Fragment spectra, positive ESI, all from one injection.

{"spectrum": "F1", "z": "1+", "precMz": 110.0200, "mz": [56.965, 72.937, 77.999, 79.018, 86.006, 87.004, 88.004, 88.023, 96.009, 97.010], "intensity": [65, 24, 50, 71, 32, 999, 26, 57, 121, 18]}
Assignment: Not annotated. Retention time: 239 s.

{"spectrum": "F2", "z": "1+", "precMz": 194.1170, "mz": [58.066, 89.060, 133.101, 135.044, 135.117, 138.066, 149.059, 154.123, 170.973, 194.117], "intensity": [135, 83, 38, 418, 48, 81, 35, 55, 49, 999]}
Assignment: The ion is C11H16NO2+. Retention time: 160 s.
Chance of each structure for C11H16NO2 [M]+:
- (4-carboxyphenyl)methyl-trimethylazanium, C[N+](C)(C)Cc1ccc(C(=O)O)cc1, p=15%
- other, p=85%
Annotated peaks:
- m/z 194.117 C11H16NO2+ precursor
- m/z 149.059 C9H9O2+
- m/z 135.117 C10H15+
- m/z 135.044 C8H7O2+
- m/z 133.101 C10H13+
- m/z 58.066 C3H8N+

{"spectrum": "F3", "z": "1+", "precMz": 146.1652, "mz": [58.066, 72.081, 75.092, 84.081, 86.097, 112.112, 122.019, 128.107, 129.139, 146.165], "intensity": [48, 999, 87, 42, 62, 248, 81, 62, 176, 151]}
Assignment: Level 2: spermidine | C7H19N3 | [M+H]+ | NCCCCNCCCN. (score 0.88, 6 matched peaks). Retention time: 77 s.
Annotated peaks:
- m/z 146.165 C7H20N3+ precursor
- m/z 129.139 C7H17N2+
- m/z 75.092 C3H11N2+
- m/z 72.081 C4H10N+ (piece *CCCCN)
- m/z 58.066 C3H8N+

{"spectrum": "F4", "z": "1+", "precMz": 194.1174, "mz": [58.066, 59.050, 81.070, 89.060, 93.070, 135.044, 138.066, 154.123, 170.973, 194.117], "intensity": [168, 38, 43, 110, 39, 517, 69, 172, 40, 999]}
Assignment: The ion is C11H16NO2+. Retention time: 283 s.
Chance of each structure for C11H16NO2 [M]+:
- (4-carboxyphenyl)methyl-trimethylazanium, C[N+](C)(C)Cc1ccc(C(=O)O)cc1, p=15%
- other, p=85%
Annotated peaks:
- m/z 194.117 C11H16NO2+ precursor
- m/z 135.044 C8H7O2+
- m/z 93.070 C7H9+
- m/z 81.070 C6H9+
- m/z 59.050 C3H7O+
- m/z 58.066 C3H8N+

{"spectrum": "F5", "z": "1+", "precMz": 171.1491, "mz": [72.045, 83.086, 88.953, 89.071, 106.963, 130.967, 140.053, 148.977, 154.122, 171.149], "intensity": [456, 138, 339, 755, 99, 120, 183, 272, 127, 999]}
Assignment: The ion is C9H19N2O+. Retention time: 306 s.
Chance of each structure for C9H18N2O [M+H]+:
- 3-Cyclohexyl-1,1-dimethylurea, CN(C)C(=O)NC1CCCCC1, p=37%
- other, p=63%
Annotated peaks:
- m/z 171.149 C9H19N2O+ precursor
- m/z 154.122 C9H16NO+
- m/z 89.071 C3H9N2O+
- m/z 83.086 C6H11+
- m/z 72.045 C3H6NO+

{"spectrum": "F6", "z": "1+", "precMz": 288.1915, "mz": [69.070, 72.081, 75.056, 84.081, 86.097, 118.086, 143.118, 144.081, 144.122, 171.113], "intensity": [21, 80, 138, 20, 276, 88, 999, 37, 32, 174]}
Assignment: C13H26N3O4+; most likely C13H25N3O4 as [M+H]+. No structure assigned. Retention time: 102 s.
Chance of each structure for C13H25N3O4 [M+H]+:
- Gly-Ile-Val, CCC(C)C(NC(=O)CN)C(=O)NC(C(=O)O)C(C)C, p=23%
- Gly-Leu-Val, CC(C)CC(NC(=O)CN)C(=O)NC(C(=O)O)C(C)C, p=7%
- other, p=70%
Annotated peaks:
- m/z 171.113 C8H15N2O2+
- m/z 143.118 C7H15N2O+
- m/z 118.086 C5H12NO2+
- m/z 86.097 C5H12N+
- m/z 75.056 C2H7N2O+
- m/z 72.081 C4H10N+

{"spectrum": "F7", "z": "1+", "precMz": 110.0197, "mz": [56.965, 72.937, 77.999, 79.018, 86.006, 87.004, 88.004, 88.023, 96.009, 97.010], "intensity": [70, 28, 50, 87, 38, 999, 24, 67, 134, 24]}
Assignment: Not annotated. Retention time: 197 s.

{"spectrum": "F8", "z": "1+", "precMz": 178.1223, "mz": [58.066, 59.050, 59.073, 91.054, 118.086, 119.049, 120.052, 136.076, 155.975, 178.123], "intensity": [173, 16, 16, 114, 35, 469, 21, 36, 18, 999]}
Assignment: The ion is C11H16NO+. Likely class: Benzene and substituted derivatives. Retention time: 203 s.
Chance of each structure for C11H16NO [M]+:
- (3-formylphenyl)methyl-trimethylazanium, C[N+](C)(C)Cc1cccc(C=O)c1, p=34%
- (2-formylphenyl)methyl-trimethylazanium, C[N+](C)(C)Cc1ccccc1C=O, p=27%
- trimethyl(phenacyl)azanium, C[N+](C)(C)CC(=O)c1ccccc1, p=16%
- (4-formylphenyl)methyl-trimethylazanium, C[N+](C)(C)Cc1ccc(C=O)cc1, p=4%
- other, p=19%
Annotated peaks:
- m/z 178.123 C11H16NO+ precursor
- m/z 136.076 C8H10NO+
- m/z 119.049 C8H7O+
- m/z 91.054 C7H7+
- m/z 58.066 C3H8N+

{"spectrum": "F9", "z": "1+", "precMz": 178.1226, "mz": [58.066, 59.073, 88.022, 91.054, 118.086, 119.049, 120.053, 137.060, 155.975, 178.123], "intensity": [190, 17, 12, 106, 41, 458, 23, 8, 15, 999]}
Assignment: The ion is C11H16NO+. Likely class: Benzene and substituted derivatives. Retention time: 168 s.
Chance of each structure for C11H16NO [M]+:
- (3-formylphenyl)methyl-trimethylazanium, C[N+](C)(C)Cc1cccc(C=O)c1, p=34%
- (2-formylphenyl)methyl-trimethylazanium, C[N+](C)(C)Cc1ccccc1C=O, p=27%
- trimethyl(phenacyl)azanium, C[N+](C)(C)CC(=O)c1ccccc1, p=16%
- (4-formylphenyl)methyl-trimethylazanium, C[N+](C)(C)Cc1ccc(C=O)cc1, p=4%
- other, p=19%
Annotated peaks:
- m/z 178.123 C11H16NO+ precursor
- m/z 119.049 C8H7O+
- m/z 91.054 C7H7+
- m/z 58.066 C3H8N+

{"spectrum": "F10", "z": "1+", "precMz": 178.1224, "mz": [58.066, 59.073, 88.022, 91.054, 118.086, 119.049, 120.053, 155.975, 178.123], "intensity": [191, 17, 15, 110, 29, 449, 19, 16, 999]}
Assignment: The ion is C11H16NO+. Likely class: Benzene and substituted derivatives. Retention time: 223 s.
Chance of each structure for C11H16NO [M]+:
- (3-formylphenyl)methyl-trimethylazanium, C[N+](C)(C)Cc1cccc(C=O)c1, p=34%
- (2-formylphenyl)methyl-trimethylazanium, C[N+](C)(C)Cc1ccccc1C=O, p=27%
- trimethyl(phenacyl)azanium, C[N+](C)(C)CC(=O)c1ccccc1, p=16%
- (4-formylphenyl)methyl-trimethylazanium, C[N+](C)(C)Cc1ccc(C=O)cc1, p=4%
- other, p=19%
Annotated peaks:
- m/z 178.123 C11H16NO+ precursor
- m/z 119.049 C8H7O+
- m/z 91.054 C7H7+
- m/z 58.066 C3H8N+

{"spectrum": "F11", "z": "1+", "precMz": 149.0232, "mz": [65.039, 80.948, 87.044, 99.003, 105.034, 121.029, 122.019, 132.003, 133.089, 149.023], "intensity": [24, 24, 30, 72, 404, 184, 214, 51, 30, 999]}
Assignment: The ion is C8H5O3+. Retention time: 268 s.
Annotated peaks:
- m/z 149.023 C8H5O3+ precursor
- m/z 121.029 C7H5O2+
- m/z 105.034 C7H5O+
- m/z 65.039 C5H5+

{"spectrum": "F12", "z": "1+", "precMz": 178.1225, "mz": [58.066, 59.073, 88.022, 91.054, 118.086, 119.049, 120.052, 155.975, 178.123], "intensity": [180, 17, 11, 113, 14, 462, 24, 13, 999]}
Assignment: The ion is C11H16NO+. Likely class: Benzene and substituted derivatives. Retention time: 270 s.
Chance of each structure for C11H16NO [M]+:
- (3-formylphenyl)methyl-trimethylazanium, C[N+](C)(C)Cc1cccc(C=O)c1, p=34%
- (2-formylphenyl)methyl-trimethylazanium, C[N+](C)(C)Cc1ccccc1C=O, p=27%
- trimethyl(phenacyl)azanium, C[N+](C)(C)CC(=O)c1ccccc1, p=16%
- (4-formylphenyl)methyl-trimethylazanium, C[N+](C)(C)Cc1ccc(C=O)cc1, p=4%
- other, p=19%
Annotated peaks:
- m/z 178.123 C11H16NO+ precursor
- m/z 119.049 C8H7O+
- m/z 91.054 C7H7+
- m/z 58.066 C3H8N+

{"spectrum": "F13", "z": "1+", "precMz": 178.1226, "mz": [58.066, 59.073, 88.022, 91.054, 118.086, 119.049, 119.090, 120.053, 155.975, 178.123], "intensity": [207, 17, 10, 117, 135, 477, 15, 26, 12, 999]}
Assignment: The ion is C11H16NO+. Likely class: Benzene and substituted derivatives. Retention time: 137 s.
Chance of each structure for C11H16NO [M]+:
- (3-formylphenyl)methyl-trimethylazanium, C[N+](C)(C)Cc1cccc(C=O)c1, p=34%
- (2-formylphenyl)methyl-trimethylazanium, C[N+](C)(C)Cc1ccccc1C=O, p=27%
- trimethyl(phenacyl)azanium, C[N+](C)(C)CC(=O)c1ccccc1, p=16%
- (4-formylphenyl)methyl-trimethylazanium, C[N+](C)(C)Cc1ccc(C=O)cc1, p=4%
- other, p=19%
Annotated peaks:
- m/z 178.123 C11H16NO+ precursor
- m/z 119.049 C8H7O+
- m/z 91.054 C7H7+
- m/z 58.066 C3H8N+

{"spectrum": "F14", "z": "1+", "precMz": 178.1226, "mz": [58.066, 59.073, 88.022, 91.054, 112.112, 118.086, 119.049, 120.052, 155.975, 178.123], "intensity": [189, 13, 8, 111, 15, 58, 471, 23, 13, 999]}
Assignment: The ion is C11H16NO+. Likely class: Benzene and substituted derivatives. Retention time: 153 s.
Chance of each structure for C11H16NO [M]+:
- (3-formylphenyl)methyl-trimethylazanium, C[N+](C)(C)Cc1cccc(C=O)c1, p=34%
- (2-formylphenyl)methyl-trimethylazanium, C[N+](C)(C)Cc1ccccc1C=O, p=27%
- trimethyl(phenacyl)azanium, C[N+](C)(C)CC(=O)c1ccccc1, p=16%
- (4-formylphenyl)methyl-trimethylazanium, C[N+](C)(C)Cc1ccc(C=O)cc1, p=4%
- other, p=19%
Annotated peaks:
- m/z 178.123 C11H16NO+ precursor
- m/z 119.049 C8H7O+
- m/z 91.054 C7H7+
- m/z 58.066 C3H8N+

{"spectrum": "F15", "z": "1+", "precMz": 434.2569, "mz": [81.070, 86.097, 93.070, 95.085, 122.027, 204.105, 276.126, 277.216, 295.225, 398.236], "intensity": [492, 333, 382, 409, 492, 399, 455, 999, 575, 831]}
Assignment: C21H40NO6S+; most likely C21H39NO6S as [M+H]+. No structure assigned. Retention time: 242 s.
Annotated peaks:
- m/z 398.236 C21H36NO4S+
- m/z 277.216 C18H29O2+
- m/z 276.126 C12H22NO4S+
- m/z 204.105 C9H18NO2S+
- m/z 122.027 C3H8NO2S+
- m/z 95.085 C7H11+
- m/z 93.070 C7H9+
- m/z 86.097 C5H12N+
- m/z 81.070 C6H9+

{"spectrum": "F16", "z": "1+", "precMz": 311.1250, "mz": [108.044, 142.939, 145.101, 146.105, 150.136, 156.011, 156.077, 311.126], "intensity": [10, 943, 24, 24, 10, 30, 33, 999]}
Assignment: Not annotated. Retention time: 323 s.

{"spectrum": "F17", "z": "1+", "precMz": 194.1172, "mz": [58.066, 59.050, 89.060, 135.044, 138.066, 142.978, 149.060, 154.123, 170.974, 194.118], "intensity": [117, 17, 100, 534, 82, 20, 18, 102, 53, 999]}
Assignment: The ion is C11H16NO2+. Retention time: 210 s.
Chance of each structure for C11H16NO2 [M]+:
- (4-carboxyphenyl)methyl-trimethylazanium, C[N+](C)(C)Cc1ccc(C(=O)O)cc1, p=15%
- C[N+](C)(C)CC(=O)c1ccc(O)cc1 (in silico), p=7%
- other, p=78%
Annotated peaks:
- m/z 194.118 C11H16NO2+ precursor
- m/z 135.044 C8H7O2+
- m/z 58.066 C3H8N+

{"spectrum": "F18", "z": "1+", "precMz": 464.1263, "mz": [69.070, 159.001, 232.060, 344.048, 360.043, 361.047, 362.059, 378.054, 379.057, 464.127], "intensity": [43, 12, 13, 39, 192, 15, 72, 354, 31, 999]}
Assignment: C23H24ClFNO6+; most likely C23H23ClFNO6 as [M+H]+. No structure assigned. Likely class: Quinolines and derivatives. Retention time: 324 s.
Chance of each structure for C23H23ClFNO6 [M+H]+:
- COc1cc2c(cc1Cc1ccc(O)c(Cl)c1F)c(=O)c(C(=O)O)cn2C(CO)C(C)C, p=43%
- COc1cc2c(cc1C(O)c1cccc(Cl)c1F)c(=O)c(C(=O)O)cn2C(CO)C(C)C, p=13%
- COc1cc(Cc2cccc(Cl)c2F)c2c(c1)N(C(CO)C(C)C)C(=O)C(C(=O)O)C2=O, p=8%
- COc1cc2c(cc1Cc1cccc(Cl)c1F)C(=O)C(C(=O)O)=C[N+]2([O-])C(CO)C(C)C, p=5%
- COc1cc2c(cc1Cc1c(O)ccc(Cl)c1F)c(=O)c(C(=O)O)cn2C(CO)C(C)C, p=3%
- other, p=28%
Annotated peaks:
- m/z 464.127 C23H24ClFNO6+ precursor
- m/z 378.054 C18H14ClFNO5+
- m/z 360.043 C18H12ClFNO4+
- m/z 69.070 C5H9+

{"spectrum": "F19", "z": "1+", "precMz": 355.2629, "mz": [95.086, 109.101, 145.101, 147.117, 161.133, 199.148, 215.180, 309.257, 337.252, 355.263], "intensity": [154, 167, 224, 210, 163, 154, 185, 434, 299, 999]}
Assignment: The ion is C24H35O2+. Likely class: Steroids and steroid derivatives. Retention time: 314 s.
Annotated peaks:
- m/z 355.263 C24H35O2+ precursor
- m/z 337.252 C24H33O+
- m/z 309.257 C23H33+
- m/z 215.180 C16H23+
- m/z 199.148 C15H19+
- m/z 161.133 C12H17+
- m/z 147.117 C11H15+
- m/z 145.101 C11H13+
- m/z 109.101 C8H13+
- m/z 95.086 C7H11+

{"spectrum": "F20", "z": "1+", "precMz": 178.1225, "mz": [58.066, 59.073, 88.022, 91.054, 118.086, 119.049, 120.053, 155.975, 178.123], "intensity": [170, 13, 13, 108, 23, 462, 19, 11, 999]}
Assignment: The ion is C11H16NO+. Likely class: Benzene and substituted derivatives. Retention time: 287 s.
Chance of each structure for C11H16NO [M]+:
- (3-formylphenyl)methyl-trimethylazanium, C[N+](C)(C)Cc1cccc(C=O)c1, p=34%
- (2-formylphenyl)methyl-trimethylazanium, C[N+](C)(C)Cc1ccccc1C=O, p=27%
- trimethyl(phenacyl)azanium, C[N+](C)(C)CC(=O)c1ccccc1, p=16%
- (4-formylphenyl)methyl-trimethylazanium, C[N+](C)(C)Cc1ccc(C=O)cc1, p=4%
- other, p=19%
Annotated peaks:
- m/z 178.123 C11H16NO+ precursor
- m/z 119.049 C8H7O+
- m/z 91.054 C7H7+
- m/z 58.066 C3H8N+

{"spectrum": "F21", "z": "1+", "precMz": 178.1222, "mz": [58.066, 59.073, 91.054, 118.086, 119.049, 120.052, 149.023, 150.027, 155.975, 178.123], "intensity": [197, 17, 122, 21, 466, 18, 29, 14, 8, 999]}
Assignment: The ion is C11H16NO+. Retention time: 302 s.
Chance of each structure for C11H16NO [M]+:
- (3-formylphenyl)methyl-trimethylazanium, C[N+](C)(C)Cc1cccc(C=O)c1, p=34%
- (2-formylphenyl)methyl-trimethylazanium, C[N+](C)(C)Cc1ccccc1C=O, p=27%
- trimethyl(phenacyl)azanium, C[N+](C)(C)CC(=O)c1ccccc1, p=16%
- (4-formylphenyl)methyl-trimethylazanium, C[N+](C)(C)Cc1ccc(C=O)cc1, p=4%
- other, p=19%
Annotated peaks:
- m/z 178.123 C11H16NO+ precursor
- m/z 119.049 C8H7O+
- m/z 91.054 C7H7+
- m/z 58.066 C3H8N+

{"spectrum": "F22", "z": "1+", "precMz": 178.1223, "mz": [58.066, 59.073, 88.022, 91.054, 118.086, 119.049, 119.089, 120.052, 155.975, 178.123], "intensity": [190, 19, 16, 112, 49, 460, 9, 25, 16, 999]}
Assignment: The ion is C11H16NO+. Retention time: 184 s.
Chance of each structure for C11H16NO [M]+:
- (3-formylphenyl)methyl-trimethylazanium, C[N+](C)(C)Cc1cccc(C=O)c1, p=34%
- (2-formylphenyl)methyl-trimethylazanium, C[N+](C)(C)Cc1ccccc1C=O, p=27%
- trimethyl(phenacyl)azanium, C[N+](C)(C)CC(=O)c1ccccc1, p=16%
- (4-formylphenyl)methyl-trimethylazanium, C[N+](C)(C)Cc1ccc(C=O)cc1, p=4%
- other, p=19%
Annotated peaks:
- m/z 178.123 C11H16NO+ precursor
- m/z 119.049 C8H7O+
- m/z 91.054 C7H7+
- m/z 58.066 C3H8N+

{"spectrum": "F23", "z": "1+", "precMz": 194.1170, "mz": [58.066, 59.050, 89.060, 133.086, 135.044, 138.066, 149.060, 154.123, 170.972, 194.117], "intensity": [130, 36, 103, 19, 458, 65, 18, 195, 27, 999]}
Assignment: The ion is C11H16NO2+. Retention time: 315 s.
Chance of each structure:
- (3-carboxyphenyl)methyl-trimethylazanium, C[N+](C)(C)Cc1cccc(C(=O)O)c1 as [M]+, p=22%
- (4-carboxyphenyl)methyl-trimethylazanium, C[N+](C)(C)Cc1ccc(C(=O)O)cc1 as [M]+, p=17%
- 1,3-Benzodioxolylbutanamine, CCC(N)Cc1ccc2c(c1)OCO2 as [M+H]+, p=11%
- C[N+](C)(C)CC(=O)c1ccc(O)cc1 as [M]+ (in silico), p=3%
- other, p=47%
Annotated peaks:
- m/z 194.117 C11H16NO2+ precursor
- m/z 149.060 C9H9O2+
- m/z 135.044 C8H7O2+
- m/z 59.050 C3H7O+
- m/z 58.066 C3H8N+

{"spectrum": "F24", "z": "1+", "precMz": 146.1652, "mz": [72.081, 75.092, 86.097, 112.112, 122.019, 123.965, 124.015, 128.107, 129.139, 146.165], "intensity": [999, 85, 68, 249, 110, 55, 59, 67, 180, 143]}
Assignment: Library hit: spermidine; C7H19N3; [M+H]+; C(N)CCNCCCCN. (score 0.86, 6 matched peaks). Retention time: 93 s.
Annotated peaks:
- m/z 146.165 C7H20N3+ precursor
- m/z 129.139 C7H17N2+
- m/z 75.092 C3H11N2+
- m/z 72.081 C4H10N+ (piece *CCCCN)

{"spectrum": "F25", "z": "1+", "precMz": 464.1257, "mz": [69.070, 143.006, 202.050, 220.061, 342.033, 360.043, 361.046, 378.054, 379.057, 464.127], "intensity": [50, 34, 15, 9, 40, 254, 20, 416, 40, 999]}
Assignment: C23H24ClFNO6+; most likely C23H23ClFNO6 as [M+H]+. No structure assigned. Likely class: Quinolines and derivatives. Retention time: 308 s.
Chance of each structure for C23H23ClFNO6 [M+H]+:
- COc1cc2c(cc1Cc1ccc(O)c(Cl)c1F)c(=O)c(C(=O)O)cn2C(CO)C(C)C, p=43%
- COc1cc2c(cc1C(O)c1cccc(Cl)c1F)c(=O)c(C(=O)O)cn2C(CO)C(C)C, p=13%
- COc1cc(Cc2cccc(Cl)c2F)c2c(c1)N(C(CO)C(C)C)C(=O)C(C(=O)O)C2=O, p=8%
- COc1cc2c(cc1Cc1cccc(Cl)c1F)C(=O)C(C(=O)O)=C[N+]2([O-])C(CO)C(C)C, p=5%
- COc1cc2c(cc1Cc1c(O)ccc(Cl)c1F)c(=O)c(C(=O)O)cn2C(CO)C(C)C, p=3%
- other, p=28%
Annotated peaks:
- m/z 464.127 C23H24ClFNO6+ precursor
- m/z 378.054 C18H14ClFNO5+
- m/z 360.043 C18H12ClFNO4+
- m/z 143.006 C7H5ClF+
- m/z 69.070 C5H9+

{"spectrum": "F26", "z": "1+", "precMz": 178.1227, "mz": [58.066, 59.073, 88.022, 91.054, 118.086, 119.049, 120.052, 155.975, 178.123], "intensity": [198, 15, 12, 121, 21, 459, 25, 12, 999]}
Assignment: The ion is C11H16NO+. Likely class: Benzene and substituted derivatives. Retention time: 239 s.
Chance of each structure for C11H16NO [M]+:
- (3-formylphenyl)methyl-trimethylazanium, C[N+](C)(C)Cc1cccc(C=O)c1, p=34%
- (2-formylphenyl)methyl-trimethylazanium, C[N+](C)(C)Cc1ccccc1C=O, p=27%
- trimethyl(phenacyl)azanium, C[N+](C)(C)CC(=O)c1ccccc1, p=16%
- (4-formylphenyl)methyl-trimethylazanium, C[N+](C)(C)Cc1ccc(C=O)cc1, p=4%
- other, p=19%
Annotated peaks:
- m/z 178.123 C11H16NO+ precursor
- m/z 119.049 C8H7O+
- m/z 91.054 C7H7+
- m/z 58.066 C3H8N+

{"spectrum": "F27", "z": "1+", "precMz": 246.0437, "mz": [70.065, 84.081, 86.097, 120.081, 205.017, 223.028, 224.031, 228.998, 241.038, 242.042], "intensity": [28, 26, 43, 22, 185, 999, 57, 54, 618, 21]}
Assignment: Unknown. Retention time: 156 s.

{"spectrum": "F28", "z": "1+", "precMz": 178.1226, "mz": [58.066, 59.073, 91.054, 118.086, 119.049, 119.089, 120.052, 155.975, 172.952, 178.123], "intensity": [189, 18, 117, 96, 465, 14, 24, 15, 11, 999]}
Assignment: The ion is C11H16NO+. Likely class: Benzene and substituted derivatives. Retention time: 105 s.
Chance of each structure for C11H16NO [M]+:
- (3-formylphenyl)methyl-trimethylazanium, C[N+](C)(C)Cc1cccc(C=O)c1, p=34%
- (2-formylphenyl)methyl-trimethylazanium, C[N+](C)(C)Cc1ccccc1C=O, p=27%
- trimethyl(phenacyl)azanium, C[N+](C)(C)CC(=O)c1ccccc1, p=16%
- (4-formylphenyl)methyl-trimethylazanium, C[N+](C)(C)Cc1ccc(C=O)cc1, p=4%
- other, p=19%
Annotated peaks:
- m/z 178.123 C11H16NO+ precursor
- m/z 119.049 C8H7O+
- m/z 91.054 C7H7+
- m/z 58.066 C3H8N+

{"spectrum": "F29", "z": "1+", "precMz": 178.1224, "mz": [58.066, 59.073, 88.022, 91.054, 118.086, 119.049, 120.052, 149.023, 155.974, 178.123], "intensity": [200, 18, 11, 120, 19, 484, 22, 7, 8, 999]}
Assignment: The ion is C11H16NO+. Likely class: Benzene and substituted derivatives. Retention time: 318 s.
Chance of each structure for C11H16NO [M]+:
- (3-formylphenyl)methyl-trimethylazanium, C[N+](C)(C)Cc1cccc(C=O)c1, p=34%
- (2-formylphenyl)methyl-trimethylazanium, C[N+](C)(C)Cc1ccccc1C=O, p=27%
- trimethyl(phenacyl)azanium, C[N+](C)(C)CC(=O)c1ccccc1, p=16%
- (4-formylphenyl)methyl-trimethylazanium, C[N+](C)(C)Cc1ccc(C=O)cc1, p=4%
- other, p=19%
Annotated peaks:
- m/z 178.123 C11H16NO+ precursor
- m/z 119.049 C8H7O+
- m/z 91.054 C7H7+
- m/z 58.066 C3H8N+

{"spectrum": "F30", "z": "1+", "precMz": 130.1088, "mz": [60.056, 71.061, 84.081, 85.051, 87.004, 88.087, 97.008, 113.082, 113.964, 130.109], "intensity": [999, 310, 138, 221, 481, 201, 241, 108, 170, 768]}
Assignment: C4H12N5+; most likely C4H11N5 as [M+H]+. No structure assigned. Likely class: Organonitrogen compounds. Retention time: 65 s.
Chance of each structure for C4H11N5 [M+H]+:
- 1-(diaminomethylidene)-2-ethylguanidine, CCN=C(N)N=C(N)N, p=10%
- other, p=90%
Annotated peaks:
- m/z 130.109 C4H12N5+ precursor
- m/z 113.082 C4H9N4+
- m/z 88.087 C3H10N3+
- m/z 71.061 C3H7N2+

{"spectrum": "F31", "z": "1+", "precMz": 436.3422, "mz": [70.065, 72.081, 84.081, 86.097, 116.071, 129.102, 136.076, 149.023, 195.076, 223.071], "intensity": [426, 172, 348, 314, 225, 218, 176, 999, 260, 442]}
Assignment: The ion is C26H46NO4+. Retention time: 126 s.
Annotated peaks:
- m/z 149.023 C8H5O3+

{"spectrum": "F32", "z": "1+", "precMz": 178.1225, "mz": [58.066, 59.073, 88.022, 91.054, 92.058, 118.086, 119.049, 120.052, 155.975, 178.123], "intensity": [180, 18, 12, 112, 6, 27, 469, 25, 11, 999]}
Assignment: The ion is C11H16NO+. Retention time: 254 s.
Chance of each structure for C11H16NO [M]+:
- (3-formylphenyl)methyl-trimethylazanium, C[N+](C)(C)Cc1cccc(C=O)c1, p=34%
- (2-formylphenyl)methyl-trimethylazanium, C[N+](C)(C)Cc1ccccc1C=O, p=27%
- trimethyl(phenacyl)azanium, C[N+](C)(C)CC(=O)c1ccccc1, p=16%
- (4-formylphenyl)methyl-trimethylazanium, C[N+](C)(C)Cc1ccc(C=O)cc1, p=4%
- other, p=19%
Annotated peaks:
- m/z 178.123 C11H16NO+ precursor
- m/z 119.049 C8H7O+
- m/z 91.054 C7H7+
- m/z 58.066 C3H8N+

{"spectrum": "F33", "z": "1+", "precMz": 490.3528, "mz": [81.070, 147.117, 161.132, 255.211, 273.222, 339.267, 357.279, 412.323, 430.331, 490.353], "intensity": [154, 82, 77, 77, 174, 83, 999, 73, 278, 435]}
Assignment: The ion is C29H48NO5+. Likely class: Steroids and steroid derivatives. Retention time: 290 s.
Annotated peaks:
- m/z 490.353 C29H48NO5+ precursor
- m/z 430.331 C27H44NO3+
- m/z 357.279 C24H37O2+
- m/z 339.267 C24H35O+
- m/z 273.222 C19H29O+
- m/z 255.211 C19H27+
- m/z 161.132 C12H17+
- m/z 147.117 C11H15+
- m/z 81.070 C6H9+

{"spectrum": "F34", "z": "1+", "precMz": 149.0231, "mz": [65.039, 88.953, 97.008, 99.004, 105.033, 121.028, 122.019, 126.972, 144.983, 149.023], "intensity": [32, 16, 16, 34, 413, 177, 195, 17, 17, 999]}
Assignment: The ion is C8H5O3+. Retention time: 288 s.
Annotated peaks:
- m/z 149.023 C8H5O3+ precursor
- m/z 121.028 C7H5O2+
- m/z 105.033 C7H5O+
- m/z 65.039 C5H5+

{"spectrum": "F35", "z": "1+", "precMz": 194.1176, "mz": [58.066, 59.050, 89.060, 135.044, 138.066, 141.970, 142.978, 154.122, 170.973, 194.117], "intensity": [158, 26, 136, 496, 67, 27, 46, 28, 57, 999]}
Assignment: The ion is C11H16NO2+. Retention time: 80 s.
Chance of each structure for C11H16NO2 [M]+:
- (4-carboxyphenyl)methyl-trimethylazanium, C[N+](C)(C)Cc1ccc(C(=O)O)cc1, p=15%
- C[N+](C)(C)CC(=O)c1ccc(O)cc1 (in silico), p=7%
- other, p=78%
Annotated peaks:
- m/z 194.117 C11H16NO2+ precursor
- m/z 135.044 C8H7O2+
- m/z 59.050 C3H7O+
- m/z 58.066 C3H8N+

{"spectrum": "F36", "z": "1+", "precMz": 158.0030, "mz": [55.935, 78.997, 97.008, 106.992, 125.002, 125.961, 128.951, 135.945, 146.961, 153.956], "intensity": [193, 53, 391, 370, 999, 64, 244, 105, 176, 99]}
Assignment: No confident match or formula. Retention time: 143 s.

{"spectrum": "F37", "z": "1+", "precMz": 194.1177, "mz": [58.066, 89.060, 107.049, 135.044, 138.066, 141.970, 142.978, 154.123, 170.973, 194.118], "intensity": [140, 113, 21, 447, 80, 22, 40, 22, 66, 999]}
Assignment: The ion is C11H16NO2+. Retention time: 96 s.
Chance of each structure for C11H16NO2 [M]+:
- (4-carboxyphenyl)methyl-trimethylazanium, C[N+](C)(C)Cc1ccc(C(=O)O)cc1, p=15%
- C[N+](C)(C)CC(=O)c1ccc(O)cc1 (in silico), p=7%
- other, p=78%
Annotated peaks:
- m/z 194.118 C11H16NO2+ precursor
- m/z 135.044 C8H7O2+
- m/z 107.049 C7H7O+
- m/z 58.066 C3H8N+

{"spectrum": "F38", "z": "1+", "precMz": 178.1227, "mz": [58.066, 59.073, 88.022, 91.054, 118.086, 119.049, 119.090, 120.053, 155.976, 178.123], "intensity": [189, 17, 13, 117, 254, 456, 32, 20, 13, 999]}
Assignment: The ion is C11H16NO+. Retention time: 90 s.
Chance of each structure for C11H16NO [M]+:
- (3-formylphenyl)methyl-trimethylazanium, C[N+](C)(C)Cc1cccc(C=O)c1, p=34%
- (2-formylphenyl)methyl-trimethylazanium, C[N+](C)(C)Cc1ccccc1C=O, p=27%
- trimethyl(phenacyl)azanium, C[N+](C)(C)CC(=O)c1ccccc1, p=16%
- (4-formylphenyl)methyl-trimethylazanium, C[N+](C)(C)Cc1ccc(C=O)cc1, p=4%
- other, p=19%
Annotated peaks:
- m/z 178.123 C11H16NO+ precursor
- m/z 119.049 C8H7O+
- m/z 91.054 C7H7+
- m/z 58.066 C3H8N+

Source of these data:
Organism or sample type: Homo sapiens
Instrument: Q Exactive
Method: C18 RP UHPLC positive, Q Exactive
Treatment: stored in buffer
Material: stool
Title: Neurogerm Core buffer-stored samples.
Tags: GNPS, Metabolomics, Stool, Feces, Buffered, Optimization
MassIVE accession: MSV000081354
